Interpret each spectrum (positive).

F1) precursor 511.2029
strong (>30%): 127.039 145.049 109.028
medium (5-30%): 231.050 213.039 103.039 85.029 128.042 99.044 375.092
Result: C21H35O14+; most likely C21H34O14 as [M+H]+. No structure assigned. It comes off at 3.5 min.
Peak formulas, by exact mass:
- 231.050 = C9H11O7+
- 213.039 = C9H9O6+
- 145.049 = C6H9O4+
- 127.039 = C6H7O3+
- 109.028 = C6H5O2+
- 103.039 = C4H7O3+
- 99.044 = C5H7O2+
- 85.029 = C4H5O2+

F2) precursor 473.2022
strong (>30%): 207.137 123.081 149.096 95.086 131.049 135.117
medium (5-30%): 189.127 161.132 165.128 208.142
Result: C22H33O11+; most likely C22H32O11 as [M+H]+. No structure assigned. It comes off at 3.6 min.
Peak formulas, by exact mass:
- 207.137 = C13H19O2+
- 189.127 = C13H17O+
- 165.128 = C11H17O+
- 161.132 = C12H17+
- 149.096 = C10H13O+
- 135.117 = C10H15+
- 131.049 = C9H7O+
- 123.081 = C8H11O+
- 95.086 = C7H11+

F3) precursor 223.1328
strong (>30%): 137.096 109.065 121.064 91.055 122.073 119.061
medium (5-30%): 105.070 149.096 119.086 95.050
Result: C13H19O3+; most likely C13H18O3 as [M+H]+. No structure assigned. It comes off at 3.6 min.
Peak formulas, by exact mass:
- 149.096 = C10H13O+ (loss of C3H6O2)
- 137.096 = C9H13O+ (loss of C4H6O2)
- 122.073 = C8H10O+•
- 121.064 = C8H9O+
- 119.086 = C9H11+
- 109.065 = C7H9O+
- 105.070 = C8H9+
- 95.050 = C6H7O+
- 91.055 = C7H7+

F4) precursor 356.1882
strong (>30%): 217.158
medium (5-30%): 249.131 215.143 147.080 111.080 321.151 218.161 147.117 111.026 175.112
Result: Ion formula C18H30NO4S+; adduct and structure open. It comes off at 3.6 min.
Peak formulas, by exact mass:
- 321.151 = C18H25O3S+ (loss of H2O + NH3)
- 249.131 = C15H21OS+
- 217.158 = C15H21O+
- 215.143 = C15H19O+
- 175.112 = C12H15O+
- 147.117 = C11H15+
- 147.080 = C10H11O+
- 111.080 = C7H11O+
- 111.026 = C6H7S+

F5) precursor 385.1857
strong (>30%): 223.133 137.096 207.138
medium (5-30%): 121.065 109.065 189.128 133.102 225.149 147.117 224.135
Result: C19H29O8+; most likely C19H28O8 as [M+H]+. No structure assigned. It comes off at 3.6 min.
Peak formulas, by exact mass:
- 225.149 = C13H21O3+
- 223.133 = C13H19O3+
- 207.138 = C13H19O2+
- 189.128 = C13H17O+
- 147.117 = C11H15+
- 137.096 = C9H13O+
- 133.102 = C10H13+
- 121.065 = C8H9O+
- 109.065 = C7H9O+

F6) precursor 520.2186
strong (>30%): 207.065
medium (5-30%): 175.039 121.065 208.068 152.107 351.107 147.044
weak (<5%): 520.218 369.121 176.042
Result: C26H34NO10+; most likely C26H33NO10 as [M+H]+. No structure assigned. It comes off at 3.7 min.
Ranked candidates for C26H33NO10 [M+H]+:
- CNCCc1ccc(OC2OC(COC(=O)C=Cc3cc(OC)c(O)c(OC)c3)C(O)C(O)C2O)cc1 (in silico) (21%)
- other (79%)
Peak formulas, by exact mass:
- 520.218 = C26H34NO10+ (precursor)
- 351.107 = C17H19O8+
- 207.065 = C11H11O4+
- 175.039 = C10H7O3+
- 152.107 = C9H14NO+
- 147.044 = C9H7O2+
- 121.065 = C8H9O+

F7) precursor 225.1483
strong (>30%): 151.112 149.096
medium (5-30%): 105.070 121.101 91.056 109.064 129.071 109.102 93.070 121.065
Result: C13H21O3+; most likely C13H20O3 as [M+H]+. No structure assigned. It comes off at 3.7 min.
Ranked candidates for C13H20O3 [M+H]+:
- Methyl jasmonate, CCC=CCC1C(=O)CCC1CC(=O)OC (38%)
- CC1(C)CC(=O)C=C2CC(O)(CO)CCC21 (5%)
- other (57%)
Peak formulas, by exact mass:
- 151.112 = C10H15O+ (loss of C3H6O2)
- 149.096 = C10H13O+ (loss of C3H8O2)
- 121.101 = C9H13+
- 121.065 = C8H9O+
- 109.102 = C8H13+
- 109.064 = C7H9O+
- 105.070 = C8H9+
- 93.070 = C7H9+

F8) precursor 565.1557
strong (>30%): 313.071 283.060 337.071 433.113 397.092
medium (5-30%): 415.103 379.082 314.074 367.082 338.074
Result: C26H29O14+; most likely C26H28O14 as [M+H]+. No structure assigned. It comes off at 3.7 min.
Ranked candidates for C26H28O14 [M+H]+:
- O=c1cc(-c2ccc(O)cc2)oc2c(C3OC(CO)C(O)C(O)C3OC3OCC(O)C(O)C3O)c(O)cc(O)c12 (34%)
- Isovitexin 2''-O-arabinoside, O=c1cc(-c2ccc(O)cc2)oc2cc(O)c(C3OC(CO)C(O)C(O)C3OC3OCC(O)C(O)C3O)c(O)c12 (13%)
- other (53%)
Peak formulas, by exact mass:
- 433.113 = C21H21O10+
- 415.103 = C21H19O9+
- 397.092 = C21H17O8+
- 367.082 = C20H15O7+
- 337.071 = C19H13O6+
- 313.071 = C17H13O6+
- 283.060 = C16H11O5+

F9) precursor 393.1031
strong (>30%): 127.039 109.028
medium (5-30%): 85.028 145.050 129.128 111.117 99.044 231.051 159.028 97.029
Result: Ion formula C15H21O12+; adduct and structure open. It comes off at 3.8 min.
Peak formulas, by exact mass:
- 159.028 = C6H7O5+
- 145.050 = C6H9O4+
- 129.128 = C8H17O+
- 127.039 = C6H7O3+
- 111.117 = C8H15+
- 109.028 = C6H5O2+
- 99.044 = C5H7O2+
- 85.028 = C4H5O2+

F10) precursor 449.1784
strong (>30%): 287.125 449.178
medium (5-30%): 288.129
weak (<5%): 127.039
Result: C21H30NaO9+; most likely C21H30O9 as [M+Na]+. No structure assigned. It comes off at 3.8 min.
Peak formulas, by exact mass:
- 449.178 = C21H30NaO9+ (precursor)
- 287.125 = C15H20NaO4+

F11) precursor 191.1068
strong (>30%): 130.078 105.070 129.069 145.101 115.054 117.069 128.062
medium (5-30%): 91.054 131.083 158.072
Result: C12H15O2+; most likely C12H14O2 as [M+H]+. No structure assigned. It comes off at 3.9 min.
Ranked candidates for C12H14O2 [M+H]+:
- 3,3,4,7-tetramethyl-2-benzofuran-1-one, Cc1ccc(C)c2c1C(=O)OC2(C)C (7%)
- 3,3,5,7-tetramethyl-2-benzofuran-1-one, Cc1cc(C)c2c(c1)C(C)(C)OC2=O (7%)
- Cc1ccc(C)c2c1CC(C)OC2=O (in silico) (6%)
- other (80%)
Peak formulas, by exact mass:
- 158.072 = C11H10O+•
- 145.101 = C11H13+ (loss of CH2O2)
- 130.078 = C10H10+•
- 129.069 = C10H9+ (loss of C2H6O2)
- 128.062 = C10H8+•
- 117.069 = C9H9+ (loss of C3H6O2)
- 115.054 = C9H7+ (loss of C3H8O2)
- 105.070 = C8H9+ (loss of C4H6O2)
- 91.054 = C7H7+

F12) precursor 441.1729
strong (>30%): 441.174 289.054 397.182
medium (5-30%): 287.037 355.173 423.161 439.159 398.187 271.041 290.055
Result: C19H30NaO10+; most likely C19H30O10 as [M+Na]+. No structure assigned. It comes off at 3.9 min.
Ranked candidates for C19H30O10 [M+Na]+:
- CC(C)C1=CC(OC2OC(COC(=O)CC(=O)O)C(O)C(O)C2O)C(C)(O)CC1 (17%)
- C=CC(C)(O)CCC=C(C)COC1OC(COC(=O)CC(=O)O)C(O)C(O)C1O (in silico) (5%)
- other (78%)
Peak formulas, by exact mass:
- 441.174 = C19H30NaO10+ (precursor)
- 423.161 = C19H28NaO9+ (loss of H2O)
- 397.182 = C18H30NaO8+ (loss of CO2)
- 355.173 = C16H28NaO7+ (loss of C3H2O3)
- 289.054 = C9H14NaO9+
- 287.037 = C9H12NaO9+
- 271.041 = C9H12NaO8+

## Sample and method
Source given for the study: food metagenome
Instrument: maXis
Preparation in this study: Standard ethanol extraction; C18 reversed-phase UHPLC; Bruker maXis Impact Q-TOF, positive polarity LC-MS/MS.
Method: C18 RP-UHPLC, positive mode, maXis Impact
Extract: ethanol
Material: orange
Dataset: GFOP - Food - Plate12 fruit vegetable
Accession: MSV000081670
